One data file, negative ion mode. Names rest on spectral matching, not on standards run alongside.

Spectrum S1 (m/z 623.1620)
623.1617 ... 100 C28H31O16- precursor / 315.0508 ... 42 C16H11O7- / 314.0432 ... 45 C16H10O7-• / 300.0268 ... 23 C15H8O7-• / 299.0197 ... 55 / 285.0404 ... 7 C15H9O6-
272.0298 ... 5 / 271.0247 ... 46 / 270.0169 ... 5 / 255.0298 ... 16 / 243.0296 ... 32 C13H7O5- / 227.0346 ... 8 C13H7O4-
199.0394 ... 9 C12H7O3- / 151.0028 ... 7
Call: isorhamnetin-3-O-rutinoside, C28H32O16, [M-H]-, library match (level 2). SMILES COc1cc(-c2oc3cc(O)cc(O)c3c(=O)c2OC2OC(COC3OC(C)C(O)C(O)C3O)C(O)C(O)C2O)ccc1O Could also be COc1cc(-c2oc3cc(O)cc(O)c3c(=O)c2OCC2OC(OC3OC(C)C(O)C(O)C3O)C(O)C(O)C2O)ccc1O. (Phenylpropanoids and polyketides > Flavonoids). Energy setting: 27.5.

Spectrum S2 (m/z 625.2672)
625.2664 ... 100 C35H37N4O7- precursor / 593.2411 ... 10 C34H33N4O6- / 539.2288 ... 7 C31H31N4O5- / 538.2213 ... 28 C31H30N4O5-• / 506.1961 ... 9 / 505.1896 ... 4
492.1749 ... 6 / 491.1719 ... 27 C29H23N4O4- / 479.2083 ... 15 / 463.1776 ... 19 / 449.1640 ... 8 C29H23NO4-• / 448.1544 ... 13
433.1298 ... 5 / 213.1024 ... 5
Call: Likely formula C35H38N4O7 ([M-H]-, ion C35H37N4O7-). Confidence 0.93. Energy setting: 27.5.

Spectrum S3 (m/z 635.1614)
635.1614 ... 47 C29H31O16- precursor / 285.0389 ... 20 / 284.0326 ... 100 C15H8O6-• / 257.0450 ... 2 / 256.0346 ... 8 / 255.0296 ... 78
229.0501 ... 2 / 228.0386 ... 3 / 227.0345 ... 44 C13H7O4- / 211.0396 ... 2 / 151.0029 ... 3
Call: Likely formula C29H32O16 ([M-H]-, ion C29H31O16-). Class: Flavonoids. Confidence 1.00. Energy setting: 27.5.
Ranked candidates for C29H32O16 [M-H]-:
- CC(=O)OCC1OC(Oc2c(-c3ccc(O)cc3)oc3cc(O)cc(O)c3c2=O)C(OC2OC(C)C(O)C(O)C2O)C(O)C1O (in silico), p=13%
- Multiflorin A, CC(=O)OCC1OC(OC2C(C)OC(Oc3c(-c4ccc(O)cc4)oc4cc(O)cc(O)c4c3=O)C(O)C2O)C(O)C(O)C1O, p=4%
- something else, p=83%

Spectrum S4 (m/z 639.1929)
639.1927 ... 100 C29H26F3N8O6- precursor / 249.0613 ... 35 C8H8F3N4O2- / 193.0499 ... 27 / 165.0549 ... 30 / 151.0393 ... 12 / 150.0313 ... 32
149.0235 ... 12 / 134.0364 ... 34 / 113.0233 ... 21 C3H3N3O2-• / 99.0076 ... 12 / 85.0282 ... 21 / 75.0075 ... 19
71.0126 ... 19 / 59.0125 ... 16
Call: Best formula C29H27F3N8O6 as [M-H]-; not identified further. Energy setting: 27.5.

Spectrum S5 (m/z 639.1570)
639.1564 ... 100 C28H31O17- precursor / 331.0449 ... 26 C16H11O8- / 330.0381 ... 71 C16H10O8-• / 316.0205 ... 15 / 315.0148 ... 62 / 287.0198 ... 31
271.0249 ... 19 / 259.0246 ... 17 C13H7O6- / 243.0295 ... 8 C13H7O5- / 231.0295 ... 5 C12H7O5- / 215.0343 ... 5 C12H7O4- / 203.0343 ... 7 C11H7O4-
178.9975 ... 5 / 151.0027 ... 9
Call: Likely formula C28H32O17 ([M-H]-, ion C28H31O17-). Class: Flavonoids. Confidence 0.99. Energy setting: 27.5.

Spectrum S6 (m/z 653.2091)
345.0613 ... 92 C17H13O8- / 330.0375 ... 100 C16H10O8-• / 329.0304 ... 77 C16H9O8- / 315.0149 ... 53 / 286.0122 ... 25 / 249.0613 ... 43 C9H13O8-
193.0499 ... 73 C10H9O4- / 178.0266 ... 26 C9H6O4-• / 134.0364 ... 63 C8H6O2-• / 113.0234 ... 32 / 85.0283 ... 23 / 75.0075 ... 24
71.0125 ... 31 / 59.0125 ... 27
Call: Ion formula C30H37O16-; adduct and structure open. Confidence 0.97. Energy setting: 27.5.

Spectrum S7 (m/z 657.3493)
657.3491 ... 54 C33H53O13- precursor / 463.2188 ... 6 C21H35O11- / 253.0925 ... 5 C9H17O8- / 235.0816 ... 3 / 227.1284 ... 7 C12H19O4- / 212.1366 ... 3
211.1335 ... 53 C12H19O3- / 209.1177 ... 3 / 184.1418 ... 5 / 183.1384 ... 100 C11H19O2- / 165.1278 ... 8 C11H17O- / 101.0233 ... 4
71.0126 ... 4 / 59.0126 ... 6
Call: Likely formula C33H54O13 ([M-H]-, ion C33H53O13-). Confidence 0.96. Energy setting: 27.5.

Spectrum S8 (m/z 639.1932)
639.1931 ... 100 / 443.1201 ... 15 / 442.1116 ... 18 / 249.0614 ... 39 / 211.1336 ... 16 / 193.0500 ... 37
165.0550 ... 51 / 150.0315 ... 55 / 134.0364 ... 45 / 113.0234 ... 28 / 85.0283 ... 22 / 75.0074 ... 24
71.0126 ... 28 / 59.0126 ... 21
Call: No annotation. Energy setting: 27.5.

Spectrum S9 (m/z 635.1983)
517.1931 ... 32 / 369.1339 ... 89 C21H21O6- / 357.1344 ... 100 C20H21O6- / 342.1093 ... 28 / 339.0871 ... 39 C19H15O6- / 327.0881 ... 25 C18H15O6-
284.0330 ... 40 C15H8O6-• / 267.0720 ... 31 C9H15O9- / 255.0298 ... 41 / 113.0231 ... 29 / 85.0283 ... 50 / 75.0074 ... 23
71.0125 ... 25 / 59.0125 ... 65
Call: Likely formula C30H36O15 ([M-H]-, ion C30H35O15-). Confidence 0.93. Energy setting: 27.5.

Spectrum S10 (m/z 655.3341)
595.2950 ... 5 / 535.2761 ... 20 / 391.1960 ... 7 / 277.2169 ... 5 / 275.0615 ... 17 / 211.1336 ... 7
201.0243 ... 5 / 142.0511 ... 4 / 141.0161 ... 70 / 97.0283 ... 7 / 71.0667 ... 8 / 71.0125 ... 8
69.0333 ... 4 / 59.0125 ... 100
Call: Unassigned. Energy setting: 27.5.

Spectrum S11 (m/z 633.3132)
633.3102 ... 51 C30H49O14- precursor / 471.2621 ... 17 / 411.2397 ... 16 C22H35O7- / 333.2077 ... 16 C20H29O4- / 309.2071 ... 100 C18H29O4- / 291.1969 ... 31 C18H27O3-
171.1023 ... 14 C9H15O3- / 125.0235 ... 14 C6H5O3- / 113.0232 ... 14 / 101.0233 ... 16 / 89.0231 ... 19 / 85.0283 ... 12
71.0125 ... 34 / 59.0125 ... 39
Call: Likely formula C30H50O14 ([M-H]-, ion C30H49O14-). Confidence 0.95. Energy setting: 27.5.

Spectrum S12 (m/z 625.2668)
625.2662 ... 100 C35H37N4O7- precursor / 593.2394 ... 11 C34H33N4O6- / 539.2274 ... 14 / 538.2224 ... 44 / 506.1957 ... 9 C30H26N4O4-• / 492.1748 ... 7
491.1721 ... 36 C29H23N4O4- / 479.2092 ... 18 C29H27N4O3- / 464.1810 ... 6 / 463.1773 ... 22 / 449.1600 ... 9 C26H25O7- / 448.1537 ... 14
433.1268 ... 6 C23H19N3O6-• / 213.1029 ... 12 C13H13N2O-
Call: Likely formula C35H38N4O7 ([M-H]-, ion C35H37N4O7-). Confidence 0.94. Energy setting: 27.5.

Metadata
Source given for the study: Sesbania cannabina
Instrument: Q Exactive
Dataset: Reference metabolome of Sesbania cannabina, several tissues, redundant spectra removed
